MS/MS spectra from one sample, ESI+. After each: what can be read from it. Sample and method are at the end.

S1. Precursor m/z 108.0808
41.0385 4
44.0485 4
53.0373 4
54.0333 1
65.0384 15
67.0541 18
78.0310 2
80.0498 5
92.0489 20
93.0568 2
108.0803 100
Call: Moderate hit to 2,6-Dimethylpyridine, Cc1cccc(C)n1; C7H9N as [M+H]+. The formula is firmer than the structure. Compound class: Pyridines and derivatives. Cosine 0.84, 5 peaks.
Annotated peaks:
65.0384 = C5H5+ (C2H5N lost)
67.0541 = C5H7+ (C2H3N lost)
80.0498 = C5H6N+ (C2H4 lost)
92.0489 = C6H6N+ (CH4 lost)
93.0568 = C6H7N+•
108.0803 = precursor

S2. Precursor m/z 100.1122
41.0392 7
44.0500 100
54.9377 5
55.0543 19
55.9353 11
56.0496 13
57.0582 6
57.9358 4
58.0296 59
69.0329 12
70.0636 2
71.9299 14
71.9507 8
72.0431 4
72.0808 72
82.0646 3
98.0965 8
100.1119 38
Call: Ion C6H14N+, likely [M+H]+ of C6H13N; structure open.
Annotated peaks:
41.0392 = C3H5+ (C3H9N lost)
44.0500 = C2H6N+ (C4H8 lost)
55.0543 = C4H7+ (C2H7N lost)
56.0496 = C3H6N+ (C3H8 lost)
72.0808 = C4H10N+ (C2H4 lost)
100.1119 = precursor
Ranked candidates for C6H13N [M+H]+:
CC1CCCCN1: 0.13
Cyclohexylamine, NC1CCCCC1: 0.06
2,5-dimethylpyrrolidine, CC1CCC(C)N1: 0.03
something else: 0.78

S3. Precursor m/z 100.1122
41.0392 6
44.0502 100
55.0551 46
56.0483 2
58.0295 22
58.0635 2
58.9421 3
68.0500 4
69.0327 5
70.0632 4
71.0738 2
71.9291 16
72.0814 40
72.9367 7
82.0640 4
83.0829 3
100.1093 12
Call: Ion C6H14N+, likely [M+H]+ of C6H13N; structure open.
Annotated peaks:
41.0392 = C3H5+ (C3H9N lost)
44.0502 = C2H6N+ (C4H8 lost)
55.0551 = C4H7+ (C2H7N lost)
72.0814 = C4H10N+ (C2H4 lost)
Ranked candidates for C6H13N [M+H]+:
CC1CCCCN1: 0.13
Cyclohexylamine, NC1CCCCC1: 0.06
2,5-dimethylpyrrolidine, CC1CCC(C)N1: 0.03
something else: 0.78

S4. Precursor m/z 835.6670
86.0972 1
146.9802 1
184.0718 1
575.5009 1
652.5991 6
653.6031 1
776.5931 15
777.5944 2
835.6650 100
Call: [M+Na]+ of SM 42:2;O2, C47H93N2O6P.
Annotated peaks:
86.0972 = C5H12N+
776.5931 = C44H84NNaO6P+ (C3H9N lost)
835.6650 = precursor

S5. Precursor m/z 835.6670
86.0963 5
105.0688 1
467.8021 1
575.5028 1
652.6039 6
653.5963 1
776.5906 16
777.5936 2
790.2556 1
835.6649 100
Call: [M+Na]+ of SM 42:2;O2, C47H93N2O6P.
Annotated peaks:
86.0963 = C5H12N+
652.6039 = C44H78NO2+
776.5906 = C44H84NNaO6P+ (C3H9N lost)
835.6649 = precursor

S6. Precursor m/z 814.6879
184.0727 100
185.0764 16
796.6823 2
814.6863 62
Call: No confident match or formula.

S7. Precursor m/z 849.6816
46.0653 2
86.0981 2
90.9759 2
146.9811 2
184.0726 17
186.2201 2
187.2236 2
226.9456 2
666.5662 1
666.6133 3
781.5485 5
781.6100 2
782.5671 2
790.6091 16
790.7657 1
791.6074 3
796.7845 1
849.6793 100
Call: The ion is C48H95N2NaO6P+. Likely class: Sphingolipids.
Annotated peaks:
46.0653 = C2H8N+
146.9811 = C2H5NaO4P+
186.2201 = C12H28N+
790.6091 = C45H86NNaO6P+ (C3H9N lost)
849.6793 = precursor

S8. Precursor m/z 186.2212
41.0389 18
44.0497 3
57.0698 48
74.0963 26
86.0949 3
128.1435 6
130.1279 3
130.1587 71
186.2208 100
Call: Level 2: Tributylamine | C12H27N | [M+H]+ | C(C)CCN(CCCC)CCCC. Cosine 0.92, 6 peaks.
Annotated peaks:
57.0698 = C4H9+ (*CCCC)
74.0963 = C4H12N+
128.1435 = C8H18N+ (*N(CCCC)CCCC)
130.1587 = C8H20N+ (*N(CCCC)CCCC)
186.2208 = precursor

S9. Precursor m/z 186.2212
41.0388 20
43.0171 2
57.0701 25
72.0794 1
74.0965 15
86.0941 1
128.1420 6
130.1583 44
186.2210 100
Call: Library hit: Tributylamine; C12H27N; [M+H]+; CCCCN(CCCC)CCCC. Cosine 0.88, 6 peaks.
Annotated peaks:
57.0701 = C4H9+ (*CCCC)
74.0965 = C4H12N+
128.1420 = C8H18N+ (*N(CCCC)CCCC)
130.1583 = C8H20N+ (*N(CCCC)CCCC)
186.2210 = precursor

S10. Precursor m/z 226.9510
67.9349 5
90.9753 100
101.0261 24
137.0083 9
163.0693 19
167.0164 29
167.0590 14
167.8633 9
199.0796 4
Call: Unknown.

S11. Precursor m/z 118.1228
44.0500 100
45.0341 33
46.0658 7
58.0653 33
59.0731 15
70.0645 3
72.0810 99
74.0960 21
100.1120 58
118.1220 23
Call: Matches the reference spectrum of N,N-Diethylethanolamine. Formula C6H15NO, ion [M+H]+, structure CCN(CC)CCO. Compound class: Organonitrogen compounds. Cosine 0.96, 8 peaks.
Annotated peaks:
44.0500 = C2H6N+ (C4H10O lost)
45.0341 = C2H5O+ (C4H11N lost)
46.0658 = C2H8N+ (C4H8O lost)
58.0653 = C3H8N+ (C3H8O lost)
70.0645 = C4H8N+ (C2H8O lost)
72.0810 = C4H10N+ (C2H6O lost)
74.0960 = C4H12N+ (C2H4O lost)
100.1120 = C6H14N+ (H2O lost)
118.1220 = precursor

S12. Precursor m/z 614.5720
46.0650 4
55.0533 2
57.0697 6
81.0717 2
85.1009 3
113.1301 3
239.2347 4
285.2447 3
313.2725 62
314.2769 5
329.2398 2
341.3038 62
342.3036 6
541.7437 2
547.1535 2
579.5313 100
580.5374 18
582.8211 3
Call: Lipid: DG 16:0_18:0 (C37H72O5, [M+NH4]+).
Annotated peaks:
46.0650 = C2H8N+
57.0697 = C4H9+
313.2725 = C19H37O3+
341.3038 = C21H41O3+
579.5313 = C37H71O4+ (H2O + NH3 lost)

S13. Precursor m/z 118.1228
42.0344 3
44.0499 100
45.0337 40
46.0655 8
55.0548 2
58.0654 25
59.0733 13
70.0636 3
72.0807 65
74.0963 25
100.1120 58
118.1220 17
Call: [M+H]+, C6H15NO, CCN(CC)CCO, N,N-Diethylethanolamine [level 2]. Compound class: Organic nitrogen compounds > Organonitrogen compounds. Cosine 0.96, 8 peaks.
Annotated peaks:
44.0499 = C2H6N+ (C4H10O lost)
45.0337 = C2H5O+ (C4H11N lost)
46.0655 = C2H8N+ (C4H8O lost)
58.0654 = C3H8N+ (C3H8O lost)
72.0807 = C4H10N+ (C2H6O lost)
74.0963 = C4H12N+ (C2H4O lost)
100.1120 = C6H14N+ (H2O lost)
118.1220 = precursor

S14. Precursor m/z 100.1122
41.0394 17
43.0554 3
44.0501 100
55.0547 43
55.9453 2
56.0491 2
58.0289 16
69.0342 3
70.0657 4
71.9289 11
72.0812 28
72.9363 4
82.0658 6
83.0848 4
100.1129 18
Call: Ion C6H14N+, likely [M+H]+ of C6H13N; structure open.
Annotated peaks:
41.0394 = C3H5+ (C3H9N lost)
44.0501 = C2H6N+ (C4H8 lost)
55.0547 = C4H7+ (C2H7N lost)
70.0657 = C4H8N+ (C2H6 lost)
72.0812 = C4H10N+ (C2H4 lost)
83.0848 = C6H11+ (NH3 lost)
100.1129 = precursor
Ranked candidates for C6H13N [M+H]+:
CC1CCCCN1: 0.13
Cyclohexylamine, NC1CCCCC1: 0.06
2,5-dimethylpyrrolidine, CC1CCC(C)N1: 0.03
something else: 0.78

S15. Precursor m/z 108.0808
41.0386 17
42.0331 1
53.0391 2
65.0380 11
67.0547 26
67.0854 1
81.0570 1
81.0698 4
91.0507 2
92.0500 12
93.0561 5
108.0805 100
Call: [M+H]+ of 2,6-Dimethylpyridine (C7H9N); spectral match. Cc1cccc(C)n1. Compound class: Pyridines and derivatives. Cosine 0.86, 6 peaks.
Annotated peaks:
41.0386 = C3H5+ (C4H5N lost)
42.0331 = C2H4N+ (C5H6 lost)
65.0380 = C5H5+ (C2H5N lost)
67.0547 = C5H7+ (C2H3N lost)
92.0500 = C6H6N+ (CH4 lost)
108.0805 = precursor

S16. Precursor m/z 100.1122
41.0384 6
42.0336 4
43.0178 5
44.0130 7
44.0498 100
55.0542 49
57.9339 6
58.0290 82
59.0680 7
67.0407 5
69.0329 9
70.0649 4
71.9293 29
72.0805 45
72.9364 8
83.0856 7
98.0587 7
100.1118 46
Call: Ion C6H14N+, likely [M+H]+ of C6H13N; structure open.
Annotated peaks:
41.0384 = C3H5+ (C3H9N lost)
42.0336 = C2H4N+ (C4H10 lost)
44.0498 = C2H6N+ (C4H8 lost)
55.0542 = C4H7+ (C2H7N lost)
70.0649 = C4H8N+ (C2H6 lost)
72.0805 = C4H10N+ (C2H4 lost)
83.0856 = C6H11+ (NH3 lost)
100.1118 = precursor
Ranked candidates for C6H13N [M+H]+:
CC1CCCCN1: 0.13
Cyclohexylamine, NC1CCCCC1: 0.06
2,5-dimethylpyrrolidine, CC1CCC(C)N1: 0.03
something else: 0.78

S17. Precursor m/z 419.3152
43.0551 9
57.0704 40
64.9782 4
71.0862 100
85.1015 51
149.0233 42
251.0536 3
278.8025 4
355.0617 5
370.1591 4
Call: [M+H]+, C26H42O4, CC(CCOC(=O)c1ccccc1C(=O)OCCC(C)CC(C)(C)C)CC(C)(C)C, Bis(3,5,5-trimethylhexyl) phthalate [level 2] Alternative with the same formula: Maxacalcitol (C=C1C(=CC=C2CCCC3(C)C2CCC3C(C)OCCC(C)(C)O)CC(O)CC1O). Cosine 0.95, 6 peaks.
Annotated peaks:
43.0551 = C3H7+
57.0704 = C4H9+
71.0862 = C5H11+
85.1015 = C6H13+
149.0233 = C8H5O3+

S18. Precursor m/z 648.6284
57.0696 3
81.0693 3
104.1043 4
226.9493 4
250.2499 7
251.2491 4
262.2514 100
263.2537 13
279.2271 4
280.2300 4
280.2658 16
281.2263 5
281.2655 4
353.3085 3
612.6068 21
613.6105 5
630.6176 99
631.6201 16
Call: Ion C42H82NO3+, likely [M+H]+ of C42H81NO3; structure open.
Annotated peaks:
262.2514 = C18H32N+
281.2263 = C21H29+
612.6068 = C42H78NO+ (2 H2O lost)
630.6176 = C42H80NO2+ (H2O lost)

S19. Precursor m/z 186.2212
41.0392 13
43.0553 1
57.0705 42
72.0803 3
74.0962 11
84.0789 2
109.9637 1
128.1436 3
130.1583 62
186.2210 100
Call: The ion is C12H28N+. Likely class: Organonitrogen compounds.
Annotated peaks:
41.0392 = C3H5+
57.0705 = C4H9+
72.0803 = C4H10N+
74.0962 = C4H12N+
128.1436 = C8H18N+ (C4H10 lost)
130.1583 = C8H20N+ (C4H8 lost)
186.2210 = precursor

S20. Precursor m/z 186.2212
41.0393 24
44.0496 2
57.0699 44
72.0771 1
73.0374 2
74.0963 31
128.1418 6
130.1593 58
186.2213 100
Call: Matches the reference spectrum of Tributylamine. Formula C12H27N, ion [M+H]+, structure CCCCN(CCCC)CCCC. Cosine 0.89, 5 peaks.
Annotated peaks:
57.0699 = C4H9+ (*CCCC)
74.0963 = C4H12N+
130.1593 = C8H20N+ (*N(CCCC)CCCC)
186.2213 = precursor

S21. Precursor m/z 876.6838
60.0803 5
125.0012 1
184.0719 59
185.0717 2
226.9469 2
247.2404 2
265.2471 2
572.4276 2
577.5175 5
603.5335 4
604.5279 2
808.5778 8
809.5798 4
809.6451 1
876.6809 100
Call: [M+H]+ of PC O-44:6, C52H94NO7P (rule-based lipid annotation).
Annotated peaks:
60.0803 = C3H10N+
184.0719 = C5H15NO4P+
577.5175 = C37H69O4+
603.5335 = C39H71O4+
876.6809 = precursor

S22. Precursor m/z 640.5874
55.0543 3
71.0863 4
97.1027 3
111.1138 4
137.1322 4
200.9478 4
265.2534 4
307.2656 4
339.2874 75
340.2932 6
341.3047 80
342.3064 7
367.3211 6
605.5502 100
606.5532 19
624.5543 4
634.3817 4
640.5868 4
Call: Head-group and chain ions give diacylglycerol: DG 18:0_18:1, C39H74O5, [M+NH4]+. Double-bond positions are not determined.
Annotated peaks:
71.0863 = C5H11+
339.2874 = C21H39O3+
341.3047 = C21H41O3+
367.3211 = C23H43O3+
605.5502 = C39H73O4+ (H2O + NH3 lost)
640.5868 = precursor

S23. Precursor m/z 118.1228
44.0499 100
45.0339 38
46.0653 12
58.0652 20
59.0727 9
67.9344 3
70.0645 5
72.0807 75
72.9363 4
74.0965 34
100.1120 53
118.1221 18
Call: Putatively N,N-Diethylethanolamine (C6H15NO, [M+H]+): CCN(CC)CCO. (Organic nitrogen compounds / Organonitrogen compounds). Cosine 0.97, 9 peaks.
Annotated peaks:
44.0499 = C2H6N+ (C4H10O lost)
45.0339 = C2H5O+ (C4H11N lost)
46.0653 = C2H8N+ (C4H8O lost)
58.0652 = C3H8N+ (C3H8O lost)
70.0645 = C4H8N+ (C2H8O lost)
72.0807 = C4H10N+ (C2H6O lost)
74.0965 = C4H12N+ (C2H4O lost)
100.1120 = C6H14N+ (H2O lost)
118.1221 = precursor

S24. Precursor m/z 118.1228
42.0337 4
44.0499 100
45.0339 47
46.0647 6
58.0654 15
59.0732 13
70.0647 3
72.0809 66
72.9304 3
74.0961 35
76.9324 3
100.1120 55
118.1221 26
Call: C6H15NO, seen as [M+H]+. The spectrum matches N,N-Diethylethanolamine, CCN(CC)CCO (MSI level 2). (Organic nitrogen compounds > Organonitrogen compounds). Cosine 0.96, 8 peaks.
Annotated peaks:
44.0499 = C2H6N+ (C4H10O lost)
45.0339 = C2H5O+ (C4H11N lost)
46.0647 = C2H8N+ (C4H8O lost)
58.0654 = C3H8N+ (C3H8O lost)
70.0647 = C4H8N+ (C2H8O lost)
72.0809 = C4H10N+ (C2H6O lost)
74.0961 = C4H12N+ (C2H4O lost)
100.1120 = C6H14N+ (H2O lost)
118.1221 = precursor

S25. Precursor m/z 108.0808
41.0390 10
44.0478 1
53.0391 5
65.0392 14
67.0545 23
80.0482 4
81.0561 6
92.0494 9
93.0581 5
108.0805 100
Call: [M+H]+, C7H9N, Cc1cccc(C)n1, 2,6-Dimethylpyridine [level 2]. Belongs to Pyridines and derivatives. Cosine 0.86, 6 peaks.
Annotated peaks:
41.0390 = C3H5+ (C4H5N lost)
65.0392 = C5H5+ (C2H5N lost)
67.0545 = C5H7+ (C2H3N lost)
92.0494 = C6H6N+ (CH4 lost)
93.0581 = C6H7N+•
108.0805 = precursor

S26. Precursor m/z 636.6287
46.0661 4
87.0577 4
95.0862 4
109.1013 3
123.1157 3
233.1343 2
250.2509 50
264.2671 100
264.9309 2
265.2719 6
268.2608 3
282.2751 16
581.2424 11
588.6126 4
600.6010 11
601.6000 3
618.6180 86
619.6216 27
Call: Ion C41H82NO3+, likely [M+H]+ of C41H81NO3; structure open. Likely class: Sphingolipids.
Annotated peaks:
95.0862 = C7H11+
250.2509 = C17H32N+
264.2671 = C18H34N+
618.6180 = C41H80NO2+ (H2O lost)

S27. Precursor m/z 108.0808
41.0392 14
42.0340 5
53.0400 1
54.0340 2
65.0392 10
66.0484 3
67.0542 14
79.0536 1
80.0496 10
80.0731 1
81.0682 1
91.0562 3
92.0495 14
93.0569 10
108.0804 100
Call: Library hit: 2,6-Dimethylpyridine; C7H9N; [M+H]+; Cc1cccc(C)n1. Belongs to Organoheterocyclic compounds / Pyridines and derivatives. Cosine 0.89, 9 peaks.
Annotated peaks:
41.0392 = C3H5+ (C4H5N lost)
42.0340 = C2H4N+ (C5H6 lost)
65.0392 = C5H5+ (C2H5N lost)
67.0542 = C5H7+ (C2H3N lost)
79.0536 = C6H7+ (CH3N lost)
80.0496 = C5H6N+ (C2H4 lost)
92.0495 = C6H6N+ (CH4 lost)
93.0569 = C6H7N+•
108.0804 = precursor

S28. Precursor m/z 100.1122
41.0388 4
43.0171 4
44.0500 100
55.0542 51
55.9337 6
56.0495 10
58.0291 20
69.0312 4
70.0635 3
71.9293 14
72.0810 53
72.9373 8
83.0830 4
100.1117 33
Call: Ion C6H14N+, likely [M+H]+ of C6H13N; structure open.
Annotated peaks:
41.0388 = C3H5+ (C3H9N lost)
44.0500 = C2H6N+ (C4H8 lost)
55.0542 = C4H7+ (C2H7N lost)
56.0495 = C3H6N+ (C3H8 lost)
72.0810 = C4H10N+ (C2H4 lost)
100.1117 = precursor
Ranked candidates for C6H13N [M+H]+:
CC1CCCCN1: 0.13
Cyclohexylamine, NC1CCCCC1: 0.06
2,5-dimethylpyrrolidine, CC1CCC(C)N1: 0.03
something else: 0.78

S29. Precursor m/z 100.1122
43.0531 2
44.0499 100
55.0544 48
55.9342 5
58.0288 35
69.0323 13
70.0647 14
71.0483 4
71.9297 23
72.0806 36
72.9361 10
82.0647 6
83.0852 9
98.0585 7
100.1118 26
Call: Ion C6H14N+, likely [M+H]+ of C6H13N; structure open.
Annotated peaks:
44.0499 = C2H6N+ (C4H8 lost)
55.0544 = C4H7+ (C2H7N lost)
70.0647 = C4H8N+ (C2H6 lost)
72.0806 = C4H10N+ (C2H4 lost)
83.0852 = C6H11+ (NH3 lost)
100.1118 = precursor
Ranked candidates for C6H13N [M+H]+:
CC1CCCCN1: 0.13
Cyclohexylamine, NC1CCCCC1: 0.06
2,5-dimethylpyrrolidine, CC1CCC(C)N1: 0.03
something else: 0.78

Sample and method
Source: Homo sapiens
MS platform: 6545 Q-TOF LC/MS
Study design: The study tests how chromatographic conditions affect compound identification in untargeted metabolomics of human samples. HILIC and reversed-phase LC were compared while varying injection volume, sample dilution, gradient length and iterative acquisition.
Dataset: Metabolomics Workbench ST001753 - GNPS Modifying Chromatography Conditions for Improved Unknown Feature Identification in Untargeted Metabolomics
